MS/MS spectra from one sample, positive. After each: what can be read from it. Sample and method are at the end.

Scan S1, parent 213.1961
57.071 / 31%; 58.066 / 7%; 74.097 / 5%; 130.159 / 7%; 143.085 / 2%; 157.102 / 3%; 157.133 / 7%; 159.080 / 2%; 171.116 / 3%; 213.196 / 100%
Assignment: C12H25N2O+; most likely C12H24N2O as [M+H]+. No structure assigned. Eluted at 3.9 min.
Peak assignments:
  213.196 C12H25N2O+ (precursor)
  157.133 C8H17N2O+ (C4H8 lost)
  130.159 C8H20N+ (C4H5NO lost)
  74.097 C4H12N+
  58.066 C3H8N+
  57.071 C4H9+

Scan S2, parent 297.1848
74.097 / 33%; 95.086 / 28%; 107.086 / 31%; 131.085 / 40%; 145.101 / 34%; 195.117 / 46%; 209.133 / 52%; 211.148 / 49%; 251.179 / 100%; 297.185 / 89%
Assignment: The ion is C20H25O2+. Eluted at 4.1 min.
Peak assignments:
  297.185 C20H25O2+ (precursor)
  251.179 C19H23+ (CH2O2 lost)
  211.148 C16H19+ (C4H6O2 lost)
  209.133 C16H17+ (C4H8O2 lost)
  195.117 C15H15+
  107.086 C8H11+
  95.086 C7H11+

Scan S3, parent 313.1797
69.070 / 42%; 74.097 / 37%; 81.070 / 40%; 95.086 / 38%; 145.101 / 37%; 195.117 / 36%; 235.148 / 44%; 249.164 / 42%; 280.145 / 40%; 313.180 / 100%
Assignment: The ion is C20H25O3+. Eluted at 3.9 min.
Peak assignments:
  313.180 C20H25O3+ (precursor)
  280.145 C19H20O2+•
  249.164 C19H21+ (CH2O2 + H2O lost)
  235.148 C18H19+ (C2H6O3 lost)
  195.117 C15H15+
  95.086 C7H11+
  81.070 C6H9+
  69.070 C5H9+

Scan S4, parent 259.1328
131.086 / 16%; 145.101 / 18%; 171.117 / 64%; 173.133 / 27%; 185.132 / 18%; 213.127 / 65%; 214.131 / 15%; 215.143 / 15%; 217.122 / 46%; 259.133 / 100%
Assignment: The ion is C16H19O3+. Eluted at 3.9 min.
Peak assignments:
  259.133 C16H19O3+ (precursor)
  217.122 C14H17O2+ (C2H2O lost)
  215.143 C15H19O+ (CO2 lost)
  213.127 C15H17O+ (CH2O2 lost)
  185.132 C14H17+ (C2H2O3 lost)
  173.133 C13H17+ (C3H2O3 lost)
  171.117 C13H15+ (C3H4O3 lost)

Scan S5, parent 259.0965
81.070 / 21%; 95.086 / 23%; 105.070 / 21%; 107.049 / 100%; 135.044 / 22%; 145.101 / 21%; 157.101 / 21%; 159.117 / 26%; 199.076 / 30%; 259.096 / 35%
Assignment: The ion is C15H15O4+. Eluted at 4.1 min.
Peak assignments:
  259.096 C15H15O4+ (precursor)
  199.076 C13H11O2+ (C2H4O2 lost)
  157.101 C12H13+
  135.044 C8H7O2+
  107.049 C7H7O+
  105.070 C8H9+
  95.086 C7H11+
  81.070 C6H9+
Ranked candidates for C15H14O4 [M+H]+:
  Isorhapontigenin, COc1cc(C=Cc2cc(O)cc(O)c2)ccc1O, p=0.12
  something else, p=0.88

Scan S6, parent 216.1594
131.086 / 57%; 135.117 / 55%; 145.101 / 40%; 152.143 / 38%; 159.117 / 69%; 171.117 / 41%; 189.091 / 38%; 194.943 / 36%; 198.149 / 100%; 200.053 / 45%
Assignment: The ion is C11H22NO3+. Eluted at 4.0 min.
Peak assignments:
  198.149 C11H20NO2+ (H2O lost)
  152.143 C10H18N+ (CH2O2 + H2O lost)

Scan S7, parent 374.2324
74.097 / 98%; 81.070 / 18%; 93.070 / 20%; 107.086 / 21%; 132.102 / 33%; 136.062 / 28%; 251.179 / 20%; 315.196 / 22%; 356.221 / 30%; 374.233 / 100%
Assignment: The ion is C22H32NO4+. Eluted at 4.1 min.
Peak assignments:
  374.233 C22H32NO4+ (precursor)
  315.196 C20H27O3+ (C2H5NO lost)
  251.179 C19H23+
  132.102 C6H14NO2+
  107.086 C8H11+
  93.070 C7H9+
  81.070 C6H9+
  74.097 C4H12N+
Ranked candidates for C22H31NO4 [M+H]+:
  16-hydroxy-17-nitrodocosa-4,7,9,11,13,19-hexaenal, CCC=CCC(C(O)CC=CC=CC=CC=CCC=CCCC=O)[N+](=O)[O-], p=0.04
  20-hydroxy-19-nitrodocosa-4,7,9,11,13,16-hexaenal, CCC(O)C(CC=CCC=CC=CC=CC=CCC=CCCC=O)[N+](=O)[O-], p=0.03
  14-hydroxy-13-nitrodocosa-4,7,9,11,16,19-hexaenal, CCC=CCC=CCC(O)C(C=CC=CC=CCC=CCCC=O)[N+](=O)[O-], p=0.03
  something else, p=0.90

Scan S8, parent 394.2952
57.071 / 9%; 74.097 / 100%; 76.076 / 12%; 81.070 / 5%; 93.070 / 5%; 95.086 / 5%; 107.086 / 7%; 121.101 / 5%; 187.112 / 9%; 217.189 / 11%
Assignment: The ion is C23H40NO4+. Eluted at 4.0 min.
Peak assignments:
  187.112 C13H15O+
  107.086 C8H11+
  95.086 C7H11+
  93.070 C7H9+
  81.070 C6H9+
  76.076 C3H10NO+
  74.097 C4H12N+
  57.071 C4H9+

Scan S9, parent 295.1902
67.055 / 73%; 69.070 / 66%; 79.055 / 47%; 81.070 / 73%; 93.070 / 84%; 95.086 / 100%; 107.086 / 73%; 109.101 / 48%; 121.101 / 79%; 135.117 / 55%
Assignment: The ion is C17H27O4+. Eluted at 4.2 min.
Peak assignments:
  109.101 C8H13+
  107.086 C8H11+
  95.086 C7H11+
  93.070 C7H9+
  81.070 C6H9+
  79.055 C6H7+
  69.070 C5H9+
  67.055 C5H7+

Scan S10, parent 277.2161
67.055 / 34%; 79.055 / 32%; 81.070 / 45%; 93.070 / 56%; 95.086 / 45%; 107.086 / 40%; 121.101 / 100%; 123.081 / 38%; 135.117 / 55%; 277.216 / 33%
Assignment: The ion is C18H29O2+. Likely class: Fatty Acyls. Eluted at 3.8 min.
Peak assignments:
  277.216 C18H29O2+ (precursor)
  123.081 C8H11O+
  107.086 C8H11+
  95.086 C7H11+
  93.070 C7H9+
  81.070 C6H9+
  79.055 C6H7+
  67.055 C5H7+

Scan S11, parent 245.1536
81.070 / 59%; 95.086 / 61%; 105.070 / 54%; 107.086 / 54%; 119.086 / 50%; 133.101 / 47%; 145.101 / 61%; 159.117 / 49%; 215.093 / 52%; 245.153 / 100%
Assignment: The ion is C16H21O2+. Eluted at 4.1 min.
Peak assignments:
  245.153 C16H21O2+ (precursor)
  119.086 C9H11+
  107.086 C8H11+
  105.070 C8H9+
  95.086 C7H11+
  81.070 C6H9+

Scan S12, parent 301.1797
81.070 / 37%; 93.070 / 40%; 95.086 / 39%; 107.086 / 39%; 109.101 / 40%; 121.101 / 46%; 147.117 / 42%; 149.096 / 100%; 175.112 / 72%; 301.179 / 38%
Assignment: The ion is C19H25O3+. Eluted at 4.2 min.
Peak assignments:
  301.179 C19H25O3+ (precursor)
  175.112 C12H15O+
  149.096 C10H13O+
  109.101 C8H13+
  107.086 C8H11+
  95.086 C7H11+
  93.070 C7H9+
  81.070 C6H9+

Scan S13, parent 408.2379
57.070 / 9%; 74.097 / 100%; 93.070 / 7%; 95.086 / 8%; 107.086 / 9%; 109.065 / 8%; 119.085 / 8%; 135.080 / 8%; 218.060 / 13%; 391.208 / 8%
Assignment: The ion is C22H34NO6+. Eluted at 3.9 min.
Peak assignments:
  218.060 C15H8NO+
  135.080 C9H11O+
  119.085 C9H11+
  109.065 C7H9O+
  107.086 C8H11+
  95.086 C7H11+
  93.070 C7H9+
  57.070 C4H9+

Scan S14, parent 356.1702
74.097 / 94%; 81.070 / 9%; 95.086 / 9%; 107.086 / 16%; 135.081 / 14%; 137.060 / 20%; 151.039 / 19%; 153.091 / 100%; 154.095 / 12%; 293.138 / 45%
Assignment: The ion is C17H26NO7+. Eluted at 4.2 min.
Peak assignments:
  293.138 C16H21O5+ (CH5NO2 lost)
  153.091 C9H13O2+
  151.039 C8H7O3+
  137.060 C8H9O2+
  135.081 C9H11O+
  107.086 C8H11+
  95.086 C7H11+
  81.070 C6H9+

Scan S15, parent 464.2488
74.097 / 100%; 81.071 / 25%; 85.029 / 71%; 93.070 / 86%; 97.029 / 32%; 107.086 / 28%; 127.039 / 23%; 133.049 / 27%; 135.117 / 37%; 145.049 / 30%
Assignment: The ion is C21H38NO10+. Likely class: Prenol lipids. Eluted at 4.0 min.
Peak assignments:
  145.049 C6H9O4+
  133.049 C5H9O4+
  127.039 C6H7O3+
  107.086 C8H11+
  97.029 C5H5O2+
  93.070 C7H9+
  85.029 C4H5O2+
  81.071 C6H9+

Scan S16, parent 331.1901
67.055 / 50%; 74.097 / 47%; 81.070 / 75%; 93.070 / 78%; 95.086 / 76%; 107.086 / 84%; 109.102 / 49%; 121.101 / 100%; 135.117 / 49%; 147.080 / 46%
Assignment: The ion is C20H27O4+. Eluted at 3.8 min.
Peak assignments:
  147.080 C10H11O+
  109.102 C8H13+
  107.086 C8H11+
  95.086 C7H11+
  93.070 C7H9+
  81.070 C6H9+
  67.055 C5H7+

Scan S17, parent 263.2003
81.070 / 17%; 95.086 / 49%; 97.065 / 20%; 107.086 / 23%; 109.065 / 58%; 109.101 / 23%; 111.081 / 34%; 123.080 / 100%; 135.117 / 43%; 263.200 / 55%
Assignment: C17H27O2+; most likely C17H26O2 as [M+H]+. No structure assigned. Eluted at 4.2 min.
Peak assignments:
  263.200 C17H27O2+ (precursor)
  123.080 C8H11O+
  111.081 C7H11O+
  109.101 C8H13+
  109.065 C7H9O+
  107.086 C8H11+
  97.065 C6H9O+
  95.086 C7H11+
  81.070 C6H9+
Ranked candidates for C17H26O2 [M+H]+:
  CC1(CO)CCCC2(C)C3CCC(=O)C=C3CCC12, p=0.18
  something else, p=0.82

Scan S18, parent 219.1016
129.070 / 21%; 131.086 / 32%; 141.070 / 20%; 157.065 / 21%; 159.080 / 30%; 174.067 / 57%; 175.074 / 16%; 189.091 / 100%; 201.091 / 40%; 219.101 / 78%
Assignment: The ion is C13H15O3+. Eluted at 3.9 min.
Peak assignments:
  219.101 C13H15O3+ (precursor)
  201.091 C13H13O2+ (H2O lost)
  189.091 C12H13O2+ (CH2O lost)
  174.067 C11H10O2+•
  159.080 C11H11O+ (C2H4O2 lost)
  157.065 C11H9O+ (C2H6O2 lost)
  141.070 C11H9+ (C2H6O3 lost)
  129.070 C10H9+ (C3H6O3 lost)

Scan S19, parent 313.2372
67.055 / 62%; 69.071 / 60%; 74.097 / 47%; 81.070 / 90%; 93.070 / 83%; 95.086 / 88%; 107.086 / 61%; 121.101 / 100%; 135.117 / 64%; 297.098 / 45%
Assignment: The ion is C18H33O4+. Eluted at 3.9 min.
Peak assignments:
  107.086 C8H11+
  95.086 C7H11+
  93.070 C7H9+
  81.070 C6H9+
  69.071 C5H9+
  67.055 C5H7+

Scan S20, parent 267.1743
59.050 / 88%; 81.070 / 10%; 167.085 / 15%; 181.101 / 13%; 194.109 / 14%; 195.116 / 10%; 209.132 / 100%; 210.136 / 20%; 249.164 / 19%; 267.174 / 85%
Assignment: The ion is C19H23O+. Eluted at 3.9 min.
Peak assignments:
  267.174 C19H23O+ (precursor)
  249.164 C19H21+ (H2O lost)
  209.132 C16H17+ (C3H6O lost)
  194.109 C15H14+•
  181.101 C14H13+ (C5H10O lost)
  167.085 C13H11+
  81.070 C6H9+
  59.050 C3H7O+

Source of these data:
Source given for the study: environmental samples
MS platform: Q Exactive HF
Study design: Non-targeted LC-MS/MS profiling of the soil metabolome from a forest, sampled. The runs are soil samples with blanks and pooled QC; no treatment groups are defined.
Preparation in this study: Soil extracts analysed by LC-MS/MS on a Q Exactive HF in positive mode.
Setting: forest
Material: forest soil
Method: positive mode LC-MS/MS, Q Exactive HF
Dataset: Tuebingen Forest Soil Meta-Metabolome
